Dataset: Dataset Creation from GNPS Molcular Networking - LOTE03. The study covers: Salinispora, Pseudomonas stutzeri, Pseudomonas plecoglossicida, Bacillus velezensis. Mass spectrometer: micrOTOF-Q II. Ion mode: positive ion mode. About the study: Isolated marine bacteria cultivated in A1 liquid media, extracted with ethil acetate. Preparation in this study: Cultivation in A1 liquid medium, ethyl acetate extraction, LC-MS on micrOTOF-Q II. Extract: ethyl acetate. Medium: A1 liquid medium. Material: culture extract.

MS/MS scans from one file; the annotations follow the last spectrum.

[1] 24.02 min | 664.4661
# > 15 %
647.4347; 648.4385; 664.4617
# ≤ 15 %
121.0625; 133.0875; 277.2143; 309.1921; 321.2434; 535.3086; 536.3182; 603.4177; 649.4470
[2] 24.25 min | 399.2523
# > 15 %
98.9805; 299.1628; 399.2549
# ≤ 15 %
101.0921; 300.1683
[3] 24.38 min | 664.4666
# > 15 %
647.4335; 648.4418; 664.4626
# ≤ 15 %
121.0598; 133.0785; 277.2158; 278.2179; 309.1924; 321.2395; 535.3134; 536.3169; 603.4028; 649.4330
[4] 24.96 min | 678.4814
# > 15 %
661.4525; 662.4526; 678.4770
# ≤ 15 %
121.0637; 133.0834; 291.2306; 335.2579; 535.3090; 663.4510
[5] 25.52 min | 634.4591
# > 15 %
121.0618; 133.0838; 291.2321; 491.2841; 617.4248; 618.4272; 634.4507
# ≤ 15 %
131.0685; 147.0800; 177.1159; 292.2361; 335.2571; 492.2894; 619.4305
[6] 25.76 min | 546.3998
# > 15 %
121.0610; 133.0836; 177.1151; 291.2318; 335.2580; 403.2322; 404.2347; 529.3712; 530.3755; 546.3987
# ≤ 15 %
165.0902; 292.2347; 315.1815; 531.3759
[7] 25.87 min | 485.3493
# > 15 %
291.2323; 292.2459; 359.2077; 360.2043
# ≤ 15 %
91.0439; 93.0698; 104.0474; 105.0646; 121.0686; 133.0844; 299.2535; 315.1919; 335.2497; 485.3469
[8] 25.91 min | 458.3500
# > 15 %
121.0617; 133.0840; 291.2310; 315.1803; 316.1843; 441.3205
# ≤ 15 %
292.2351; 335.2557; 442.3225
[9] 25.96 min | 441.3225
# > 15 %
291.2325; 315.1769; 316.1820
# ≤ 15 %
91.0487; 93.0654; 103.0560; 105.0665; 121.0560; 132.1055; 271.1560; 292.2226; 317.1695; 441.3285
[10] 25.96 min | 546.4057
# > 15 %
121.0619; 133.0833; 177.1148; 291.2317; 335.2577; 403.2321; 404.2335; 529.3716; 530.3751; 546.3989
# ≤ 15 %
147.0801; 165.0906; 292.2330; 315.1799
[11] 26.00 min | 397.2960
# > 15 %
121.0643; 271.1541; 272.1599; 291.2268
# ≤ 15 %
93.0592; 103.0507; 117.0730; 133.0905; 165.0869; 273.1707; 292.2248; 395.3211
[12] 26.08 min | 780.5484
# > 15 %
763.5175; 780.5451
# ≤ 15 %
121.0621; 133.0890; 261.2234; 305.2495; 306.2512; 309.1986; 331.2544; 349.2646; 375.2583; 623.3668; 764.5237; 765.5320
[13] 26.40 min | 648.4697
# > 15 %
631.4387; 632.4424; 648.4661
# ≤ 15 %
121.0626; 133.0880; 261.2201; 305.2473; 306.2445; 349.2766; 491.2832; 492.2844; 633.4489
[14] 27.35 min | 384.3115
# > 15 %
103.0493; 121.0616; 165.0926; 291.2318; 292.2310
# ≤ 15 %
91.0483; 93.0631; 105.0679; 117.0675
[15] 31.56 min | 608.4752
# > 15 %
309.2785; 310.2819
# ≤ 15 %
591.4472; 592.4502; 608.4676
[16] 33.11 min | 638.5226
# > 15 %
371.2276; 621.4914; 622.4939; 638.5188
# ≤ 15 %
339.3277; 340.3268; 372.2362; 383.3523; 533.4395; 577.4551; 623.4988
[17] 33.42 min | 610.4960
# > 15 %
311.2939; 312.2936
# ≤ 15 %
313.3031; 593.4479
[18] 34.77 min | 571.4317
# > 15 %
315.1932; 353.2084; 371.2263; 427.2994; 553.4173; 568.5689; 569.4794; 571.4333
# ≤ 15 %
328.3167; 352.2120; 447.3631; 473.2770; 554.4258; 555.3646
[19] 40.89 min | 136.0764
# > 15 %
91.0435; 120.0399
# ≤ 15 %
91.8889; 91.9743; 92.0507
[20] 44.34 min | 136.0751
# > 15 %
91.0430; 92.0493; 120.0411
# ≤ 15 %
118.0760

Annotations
1 (664.4661): Composition C34H66NO11+; not identified further. Likely class: Benzene and substituted derivatives.
Assigned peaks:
- m/z 664.4617 C34H66NO11+ (precursor)
- m/z 647.4347 C34H63O11+ (NH3 lost)
- m/z 603.4177 C32H59O10+ (C2H7NO lost)
- m/z 535.3086 C26H47O11+
- m/z 321.2434 C20H33O3+
- m/z 309.1921 C14H29O7+
- m/z 277.2143 C18H29O2+
- m/z 133.0875 C6H13O3+
2 (399.2523): Tri(butoxyethyl)phosphate, CCCCOCCOP(=O)(OCCOCCCC)OCCOCCCC or a close isomer (C18H39O7P, [M+H]+).
Possible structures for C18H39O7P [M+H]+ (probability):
- Tri(butoxyethyl)phosphate, CCCCOCCOP(=O)(OCCOCCCC)OCCOCCCC, p=0.66
- tris[1-(2-methylpropoxy)ethyl] phosphate, CC(C)COC(C)OP(=O)(OC(C)OCC(C)C)OC(C)OCC(C)C, p=0.09
- not listed, p=0.25
Assigned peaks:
- m/z 399.2549 C18H40O7P+ (precursor)
- m/z 299.1628 C12H28O6P+
3 (664.4666): Likely formula C34H62O11 ([M+NH4]+, ion C34H66NO11+).
Possible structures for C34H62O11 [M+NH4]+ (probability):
- Oxtoxynol-10, CC(C)(C)CC(C)(C)c1ccc(OCCOCCOCCOCCOCCOCCOCCOCCOCCOCCO)cc1, p=0.48
- CCCCCC(C)(C)c1ccc(OCCOCCOCCOCCOCCOCCOCCOCCOCCOCCO)cc1, p=0.07
- CCCCCCCCc1ccc(OCCOCCOCCOCCOCCOCCOCCOCCOCCOCCO)cc1, p=0.04
- CCCCCCCCc1ccccc1OCCOCCOCCOCCOCCOCCOCCOCCOCCOCCO, p=0.04
- not listed, p=0.37
Assigned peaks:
- m/z 664.4626 C34H66NO11+ (precursor)
- m/z 647.4335 C34H63O11+ (NH3 lost)
- m/z 535.3134 C26H47O11+
- m/z 321.2395 C20H33O3+
- m/z 309.1924 C14H29O7+
- m/z 277.2158 C18H29O2+
4 (678.4814): Composition C35H68NO11+; not identified further.
Assigned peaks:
- m/z 678.4770 C35H68NO11+ (precursor)
- m/z 662.4526 C34H64NO11+ (CH4 lost)
- m/z 661.4525 C35H65O11+ (NH3 lost)
- m/z 535.3090 C26H47O11+
- m/z 335.2579 C21H35O3+
- m/z 291.2306 C19H31O2+
- m/z 121.0637 C8H9O+
5 (634.4591): Composition C33H64NO10+; not identified further.
Assigned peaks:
- m/z 634.4507 C33H64NO10+ (precursor)
- m/z 617.4248 C33H61O10+ (NH3 lost)
- m/z 491.2841 C24H43O10+
- m/z 335.2571 C21H35O3+
- m/z 291.2321 C19H31O2+
- m/z 147.0800 C10H11O+
6 (546.3998): Composition C29H56NO8+; not identified further.
Assigned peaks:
- m/z 546.3987 C29H56NO8+ (precursor)
- m/z 529.3712 C29H53O8+ (NH3 lost)
- m/z 403.2322 C20H35O8+
- m/z 315.1815 C16H27O6+
- m/z 291.2318 C19H31O2+
- m/z 165.0902 C10H13O2+
7 (485.3493): Composition C27H49O7+; not identified further. This ion alone may not settle the call.
Assigned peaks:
- m/z 485.3469 C27H49O7+ (precursor)
- m/z 359.2077 C18H31O7+
- m/z 291.2323 C19H31O2+
- m/z 93.0698 C7H9+
8 (458.3500): Likely formula C25H44O6 ([M+NH4]+, ion C25H48NO6+).
Possible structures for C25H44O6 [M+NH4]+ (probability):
- CCCCCCC(C)(C)c1ccc(OCCOCCOCCOCCOCCO)cc1, p=0.26
- CCCCCCCCCc1ccc(OCCOCCOCCOCCOCCO)cc1, p=0.11
- CCCCCC(C)(CC)c1ccc(OCCOCCOCCOCCOCCO)cc1, p=0.04
- not listed, p=0.59
Assigned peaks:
- m/z 441.3205 C25H45O6+ (NH3 lost)
- m/z 315.1803 C16H27O6+
9 (441.3225): Composition C25H45O6+; not identified further. This ion alone may not settle the call.
Assigned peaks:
- m/z 315.1769 C16H27O6+
- m/z 291.2325 C19H31O2+
- m/z 271.1560 C14H23O5+
- m/z 103.0560 C8H7+
10 (546.4057): Composition C29H56NO8+; not identified further.
Assigned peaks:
- m/z 546.3989 C29H56NO8+ (precursor)
- m/z 529.3716 C29H53O8+ (NH3 lost)
- m/z 403.2321 C20H35O8+
- m/z 315.1799 C16H27O6+
- m/z 291.2317 C19H31O2+
- m/z 165.0906 C10H13O2+
- m/z 147.0801 C10H11O+
11 (397.2960): Composition C23H41O5+; not identified further. This ion alone may not settle the call.
Assigned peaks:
- m/z 273.1707 C14H25O5+
- m/z 271.1541 C14H23O5+
- m/z 121.0643 C8H9O+
12 (780.5484): Composition C40H78NO13+; not identified further.
Assigned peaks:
- m/z 780.5451 C40H78NO13+ (precursor)
- m/z 764.5237 C39H74NO13+ (CH4 lost)
- m/z 763.5175 C40H75O13+ (NH3 lost)
- m/z 623.3668 C30H55O13+
- m/z 305.2495 C20H33O2+
- m/z 261.2234 C18H29O+
13 (648.4697): Composition C34H66NO10+; not identified further.
Assigned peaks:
- m/z 648.4661 C34H66NO10+ (precursor)
- m/z 631.4387 C34H63O10+ (NH3 lost)
- m/z 491.2832 C24H43O10+
- m/z 306.2445 C19H32NO2+
- m/z 305.2473 C20H33O2+
- m/z 261.2201 C18H29O+
14 (384.3115): Likely formula C22H38O4 ([M+NH4]+, ion C22H42NO4+).
Possible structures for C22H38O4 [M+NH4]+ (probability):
- 1-[2-[2-(2-methoxyethoxy)ethoxy]ethoxy]-4-nonylbenzene, CCCCCCCCCc1ccc(OCCOCCOCCOC)cc1, p=0.46
- not listed, p=0.54
Assigned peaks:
- m/z 291.2318 C19H31O2+ (C3H11NO2 lost)
- m/z 165.0926 C10H13O2+
15 (608.4752): Likely formula C32H62O9 ([M+NH4]+, ion C32H66NO9+).
Possible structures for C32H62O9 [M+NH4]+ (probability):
- CCCCCCCCC=CCCCCCCCC(=O)OCCOCCOCCOCCOCCOCCOCCO (in silico), p=0.17
- not listed, p=0.83
Assigned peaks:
- m/z 608.4676 C32H66NO9+ (precursor)
- m/z 591.4472 C32H63O9+ (NH3 lost)
- m/z 309.2785 C20H37O2+
16 (638.5226): Composition C34H72NO9+; not identified further.
Assigned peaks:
- m/z 638.5188 C34H72NO9+ (precursor)
- m/z 621.4914 C34H69O9+ (NH3 lost)
- m/z 533.4395 C30H61O7+
- m/z 371.2276 C16H35O9+
- m/z 339.3277 C22H43O2+
17 (610.4960): Composition C32H68NO9+; not identified further.
Assigned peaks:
- m/z 312.2936 C19H38NO2+
- m/z 311.2939 C20H39O2+
18 (571.4317): Unknown.
19 (136.0764): Composition C8H10NO+; not identified further.
Assigned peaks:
- m/z 92.0507 C6H6N+ (C2H4O lost)
20 (136.0751): Composition C8H10NO+; not identified further.
